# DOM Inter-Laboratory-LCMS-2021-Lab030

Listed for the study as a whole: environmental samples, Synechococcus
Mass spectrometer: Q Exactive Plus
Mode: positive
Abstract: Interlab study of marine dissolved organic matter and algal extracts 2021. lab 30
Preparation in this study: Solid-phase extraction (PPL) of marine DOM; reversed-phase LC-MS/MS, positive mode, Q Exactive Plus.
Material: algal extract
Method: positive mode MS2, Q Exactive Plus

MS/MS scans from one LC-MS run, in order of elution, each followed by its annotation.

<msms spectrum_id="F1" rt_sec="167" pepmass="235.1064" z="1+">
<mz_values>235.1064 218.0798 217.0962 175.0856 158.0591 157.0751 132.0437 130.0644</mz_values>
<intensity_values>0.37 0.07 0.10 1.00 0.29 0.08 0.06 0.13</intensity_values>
<ion>"C12H15N2O3+ precursor" "C12H12NO3+ (NH3 lost)" "C12H13N2O2+ (H2O lost)" "C10H11N2O+ (C2H4O2 lost)" "C10H8NO+ (C2H7NO2 lost)" "C10H9N2+ (C2H6O3 lost)" "C8H6NO+" "C9H8N+"</ion>
</msms>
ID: Ion C12H15N2O3+, likely [M+H]+ of C12H14N2O3; structure open. Confidence 0.93.
Ranked candidates for C12H14N2O3 [M+H]+: 15% COC(=O)C(N)CC1C(=O)Nc2ccccc21 (in silico); 5% COC(=O)CC1c2ccccc2NC(=O)C1N; 5% COC(=O)C1CC2c3ccccc3NOC2N1; 5% COC(=O)C1CC2(O)c3ccccc3NC2N1; 70% other

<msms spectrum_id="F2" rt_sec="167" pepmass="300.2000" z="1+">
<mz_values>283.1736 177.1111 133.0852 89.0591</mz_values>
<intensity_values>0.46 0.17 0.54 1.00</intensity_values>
<ion>"C12H27O7+ (NH3 lost)" "" "C6H13O3+ (piece *CCOCCOCCO)" "C4H9O2+ (piece *CCOCCO)"</ion>
</msms>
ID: Best structure, with high confidence: Hexaethylene glycol, OCCOCCOCCOCCOCCOCCO (C12H26O7, [M+NH4]+). Confidence 0.95.
Ranked candidates for C12H26O7 [M+NH4]+: 95% Hexaethylene glycol, OCCOCCOCCOCCOCCOCCO; 5% other

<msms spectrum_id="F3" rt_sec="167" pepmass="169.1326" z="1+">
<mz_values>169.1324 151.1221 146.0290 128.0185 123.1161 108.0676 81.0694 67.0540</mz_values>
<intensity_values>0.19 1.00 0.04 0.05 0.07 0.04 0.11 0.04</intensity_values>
<ion>"C9H17N2O+ precursor" "C9H15N2+ (H2O lost)" "" "" "" "" "C6H9+ (C3H8N2O lost)" "C5H7+"</ion>
</msms>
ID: Ion formula C9H17N2O+; adduct and structure open. Confidence 0.99.

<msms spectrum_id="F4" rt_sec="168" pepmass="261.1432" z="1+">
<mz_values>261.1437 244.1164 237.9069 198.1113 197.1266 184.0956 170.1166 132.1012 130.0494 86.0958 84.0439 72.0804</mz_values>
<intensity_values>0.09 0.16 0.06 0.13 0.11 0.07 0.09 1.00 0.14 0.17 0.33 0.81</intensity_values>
<ion>"C11H21N2O5+ precursor" "C11H18NO5+ (NH3 lost)" "" "C10H16NO3+ (CH5NO2 lost)" "" "" "C9H16NO2+ (C2H5NO3 lost)" "C6H14NO2+" "C5H8NO3+" "C5H12N+" "C4H6NO+" ""</ion>
</msms>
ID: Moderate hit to gamma-Glutamylleucine, CC(C)CC(NC(=O)CCC(N)C(=O)O)C(=O)O; C11H20N2O5 as [M+H]+. The formula is firmer than the structure.

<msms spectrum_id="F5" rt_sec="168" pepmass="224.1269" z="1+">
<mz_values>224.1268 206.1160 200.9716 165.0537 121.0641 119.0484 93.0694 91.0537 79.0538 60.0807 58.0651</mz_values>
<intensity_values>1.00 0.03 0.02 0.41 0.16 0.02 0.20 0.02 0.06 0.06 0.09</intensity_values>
<ion>"C12H18NO3+ precursor" "C12H16NO2+ (H2O lost)" "" "C9H9O3+ (C3H9N lost)" "C8H9O+" "C8H7O+" "C7H9+" "C7H7+" "C6H7+" "C3H10N+" "C3H8N+"</ion>
</msms>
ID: Ion formula C12H18NO3+; adduct and structure open. Confidence 1.00.

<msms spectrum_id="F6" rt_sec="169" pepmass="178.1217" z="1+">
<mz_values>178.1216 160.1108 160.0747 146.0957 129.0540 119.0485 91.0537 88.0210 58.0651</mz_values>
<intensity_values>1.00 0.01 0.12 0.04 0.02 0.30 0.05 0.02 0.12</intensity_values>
<ion>"C11H16NO+ precursor" "C11H14N+ (H2O lost)" "" "C10H12N+ (CH4O lost)" "" "C8H7O+ (C3H9N lost)" "C7H7+ (C4H9NO lost)" "" "C3H8N+"</ion>
</msms>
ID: Ion formula C11H16NO+; adduct and structure open. Confidence 1.00.

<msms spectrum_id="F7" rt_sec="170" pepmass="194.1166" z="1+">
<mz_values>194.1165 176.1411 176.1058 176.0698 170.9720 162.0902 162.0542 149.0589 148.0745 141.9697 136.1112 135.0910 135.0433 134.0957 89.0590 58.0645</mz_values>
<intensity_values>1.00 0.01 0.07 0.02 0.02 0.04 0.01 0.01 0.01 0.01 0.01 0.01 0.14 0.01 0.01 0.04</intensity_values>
<ion>"C11H16NO2+ precursor" "" "C11H14NO+ (H2O lost)" "" "" "C10H12NO+ (CH4O lost)" "" "C9H9O2+ (C2H7N lost)" "C9H10NO+ (C2H6O lost)" "" "C9H14N+ (C2H2O2 lost)" "" "C8H7O2+ (C3H9N lost)" "C9H12N+ (C2H4O2 lost)" "" "C3H8N+"</ion>
</msms>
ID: Ion C11H16NO2+, likely [M+H]+ of C11H15NO2; structure open. Confidence 0.73.

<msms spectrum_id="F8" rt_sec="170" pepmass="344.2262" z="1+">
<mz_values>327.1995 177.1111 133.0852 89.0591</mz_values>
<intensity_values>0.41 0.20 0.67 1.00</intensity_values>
<ion>"C14H31O8+ (NH3 lost)" "C8H17O4+ (piece *CCOCCOCCOCCO)" "C6H13O3+ (piece *CCOCCOCCO)" "C4H9O2+ (piece *CCOCCO)"</ion>
</msms>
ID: Best structure, with high confidence: heptaethylene glycol, OCCOCCOCCOCCOCCOCCOCCO (C14H30O8, [M+NH4]+). Likely class: Organooxygen compounds. Confidence 0.96.
Ranked candidates for C14H30O8 [M+NH4]+: 96% heptaethylene glycol, OCCOCCOCCOCCOCCOCCOCCO; 4% other

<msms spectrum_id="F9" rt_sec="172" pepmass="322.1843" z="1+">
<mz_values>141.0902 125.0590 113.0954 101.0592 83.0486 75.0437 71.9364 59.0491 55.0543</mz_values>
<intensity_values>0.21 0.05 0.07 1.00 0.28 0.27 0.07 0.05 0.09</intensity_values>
<ion>"C8H13O2+" "C7H9O2+" "C7H13O+" "C5H9O2+" "C5H7O+" "C3H7O2+" "" "C3H7O+" "C4H7+"</ion>
</msms>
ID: Ion C14H28NO7+, likely [M+NH4]+ of C14H24O7; structure open. Confidence 0.97.

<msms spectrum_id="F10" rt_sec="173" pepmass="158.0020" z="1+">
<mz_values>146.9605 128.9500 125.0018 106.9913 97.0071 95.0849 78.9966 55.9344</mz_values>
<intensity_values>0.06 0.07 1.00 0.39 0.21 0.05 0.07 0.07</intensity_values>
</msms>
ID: Unassigned.

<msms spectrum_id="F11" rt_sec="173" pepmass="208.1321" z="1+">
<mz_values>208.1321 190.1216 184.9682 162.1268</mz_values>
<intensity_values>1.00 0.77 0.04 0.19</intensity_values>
<ion>"C12H18NO2+ precursor" "C12H16NO+ (H2O lost)" "" "C11H16N+ (CH2O2 lost)"</ion>
</msms>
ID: Ion formula C12H18NO2+; adduct and structure open. Confidence 1.00.

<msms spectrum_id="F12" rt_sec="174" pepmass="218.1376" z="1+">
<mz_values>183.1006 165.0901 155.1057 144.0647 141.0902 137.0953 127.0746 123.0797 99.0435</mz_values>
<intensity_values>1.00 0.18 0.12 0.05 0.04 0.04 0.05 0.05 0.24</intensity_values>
<ion>"C10H15O3+ (H2O + NH3 lost)" "C10H13O2+ (2 H2O + NH3 lost)" "C9H15O2+ (CH5NO2 lost)" "" "C8H13O2+ (C2H7NO2 lost)" "C9H13O+ (CH7NO3 lost)" "C7H11O2+ (C3H9NO2 lost)" "C8H11O+ (C2H9NO3 lost)" "C5H7O2+"</ion>
</msms>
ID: Ion formula C10H20NO4+; adduct and structure open. Confidence 1.00.

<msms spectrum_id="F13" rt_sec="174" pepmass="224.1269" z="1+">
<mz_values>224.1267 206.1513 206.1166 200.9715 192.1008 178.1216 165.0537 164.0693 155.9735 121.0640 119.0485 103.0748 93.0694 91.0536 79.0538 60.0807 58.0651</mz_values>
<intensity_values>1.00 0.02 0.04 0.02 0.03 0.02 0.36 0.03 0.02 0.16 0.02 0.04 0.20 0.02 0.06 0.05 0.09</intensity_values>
<ion>"C12H18NO3+ precursor" "" "C12H16NO2+ (H2O lost)" "" "C11H14NO2+ (CH4O lost)" "C11H16NO+ (CH2O2 lost)" "C9H9O3+ (C3H9N lost)" "C9H10NO2+ (C3H8O lost)" "" "C8H9O+" "C8H7O+" "C5H11O2+" "C7H9+" "C7H7+" "C6H7+" "C3H10N+" "C3H8N+"</ion>
</msms>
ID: Ion formula C12H18NO3+; adduct and structure open. Confidence 1.00.

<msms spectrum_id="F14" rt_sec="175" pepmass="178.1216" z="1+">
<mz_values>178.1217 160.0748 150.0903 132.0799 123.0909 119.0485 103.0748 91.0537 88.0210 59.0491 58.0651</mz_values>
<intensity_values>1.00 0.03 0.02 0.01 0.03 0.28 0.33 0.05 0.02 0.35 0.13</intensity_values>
<ion>"C11H16NO+ precursor" "" "C9H12NO+ (C2H4 lost)" "C9H10N+ (C2H6O lost)" "" "C8H7O+ (C3H9N lost)" "" "C7H7+ (C4H9NO lost)" "" "C3H7O+" "C3H8N+"</ion>
</msms>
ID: Ion formula C11H16NO+; adduct and structure open. Confidence 0.97.
Ranked candidates for C11H16NO [M]+: 35% trimethyl(phenacyl)azanium, C[N+](C)(C)CC(=O)c1ccccc1; 65% other

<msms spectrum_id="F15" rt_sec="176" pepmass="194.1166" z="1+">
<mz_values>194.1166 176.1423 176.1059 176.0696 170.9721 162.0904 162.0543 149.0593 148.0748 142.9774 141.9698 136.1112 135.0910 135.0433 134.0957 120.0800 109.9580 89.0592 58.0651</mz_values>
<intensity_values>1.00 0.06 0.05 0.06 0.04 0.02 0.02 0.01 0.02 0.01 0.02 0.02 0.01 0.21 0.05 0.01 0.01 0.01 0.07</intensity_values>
<ion>"C11H16NO2+ precursor" "" "C11H14NO+ (H2O lost)" "" "" "C10H12NO+ (CH4O lost)" "" "C9H9O2+ (C2H7N lost)" "C9H10NO+ (C2H6O lost)" "" "" "C9H14N+ (C2H2O2 lost)" "" "C8H7O2+ (C3H9N lost)" "C9H12N+ (C2H4O2 lost)" "C8H10N+ (C3H6O2 lost)" "" "" "C3H8N+"</ion>
</msms>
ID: Ion C11H16NO2+, likely [M+H]+ of C11H15NO2; structure open. Confidence 0.93.

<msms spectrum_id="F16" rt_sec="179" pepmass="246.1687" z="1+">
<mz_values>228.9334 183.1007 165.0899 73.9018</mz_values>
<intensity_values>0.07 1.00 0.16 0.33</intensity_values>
<ion>"" "C10H15O3+ (C2H9NO lost)" "C10H13O2+ (C2H11NO2 lost)" ""</ion>
</msms>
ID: Ion formula C12H24NO4+; adduct and structure open. Confidence 0.97.

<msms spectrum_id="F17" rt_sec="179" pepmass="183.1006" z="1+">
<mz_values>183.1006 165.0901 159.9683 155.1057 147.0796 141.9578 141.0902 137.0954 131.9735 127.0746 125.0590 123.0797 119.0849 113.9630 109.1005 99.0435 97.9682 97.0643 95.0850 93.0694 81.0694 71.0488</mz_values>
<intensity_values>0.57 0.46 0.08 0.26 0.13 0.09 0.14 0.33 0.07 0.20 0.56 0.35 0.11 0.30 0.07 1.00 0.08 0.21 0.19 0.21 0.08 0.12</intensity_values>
<ion>"C10H15O3+ precursor" "C10H13O2+ (H2O lost)" "" "C9H15O2+ (CO lost)" "C10H11O+ (2 H2O lost)" "" "C8H13O2+ (C2H2O lost)" "C9H13O+ (CH2O2 lost)" "" "C7H11O2+ (C3H4O lost)" "C7H9O2+ (C3H6O lost)" "C8H11O+ (C2H4O2 lost)" "C9H11+ (CH2O2 + H2O lost)" "" "C8H13+ (C2H2O3 lost)" "C5H7O2+ (C5H8O lost)" "" "C6H9O+ (C4H6O2 lost)" "C7H11+ (C3H4O3 lost)" "C7H9+ (C3H6O3 lost)" "C6H9+" "C4H7O+"</ion>
</msms>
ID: Ion formula C10H15O3+; adduct and structure open. Possibly formed in the source. Confidence 1.00.

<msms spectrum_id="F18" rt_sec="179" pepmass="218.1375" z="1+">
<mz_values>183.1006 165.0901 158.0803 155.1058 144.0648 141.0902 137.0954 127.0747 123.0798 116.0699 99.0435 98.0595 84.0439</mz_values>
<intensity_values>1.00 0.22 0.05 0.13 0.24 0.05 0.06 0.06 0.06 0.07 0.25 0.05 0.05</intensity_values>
<ion>"C10H15O3+ (H2O + NH3 lost)" "C10H13O2+ (2 H2O + NH3 lost)" "C7H12NO3+ (C3H8O lost)" "C9H15O2+ (CH5NO2 lost)" "" "C8H13O2+ (C2H7NO2 lost)" "C9H13O+ (CH7NO3 lost)" "C7H11O2+ (C3H9NO2 lost)" "C8H11O+ (C2H9NO3 lost)" "" "C5H7O2+" "" ""</ion>
</msms>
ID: Ion formula C10H20NO4+; adduct and structure open. Confidence 1.00.

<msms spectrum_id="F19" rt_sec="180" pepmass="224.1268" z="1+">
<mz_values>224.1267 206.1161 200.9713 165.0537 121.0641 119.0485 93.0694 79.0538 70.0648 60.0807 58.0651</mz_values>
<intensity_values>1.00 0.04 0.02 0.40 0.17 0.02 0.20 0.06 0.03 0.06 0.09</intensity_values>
<ion>"C12H18NO3+ precursor" "C12H16NO2+ (H2O lost)" "" "C9H9O3+ (C3H9N lost)" "C8H9O+" "C8H7O+" "C7H9+" "C6H7+" "C4H8N+" "C3H10N+" "C3H8N+"</ion>
</msms>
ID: Ion formula C12H18NO3+; adduct and structure open. Confidence 1.00.

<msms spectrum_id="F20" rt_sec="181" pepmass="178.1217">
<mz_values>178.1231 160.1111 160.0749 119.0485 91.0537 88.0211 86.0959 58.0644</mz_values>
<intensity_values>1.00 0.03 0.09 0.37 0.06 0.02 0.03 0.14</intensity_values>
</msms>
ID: Unassigned.
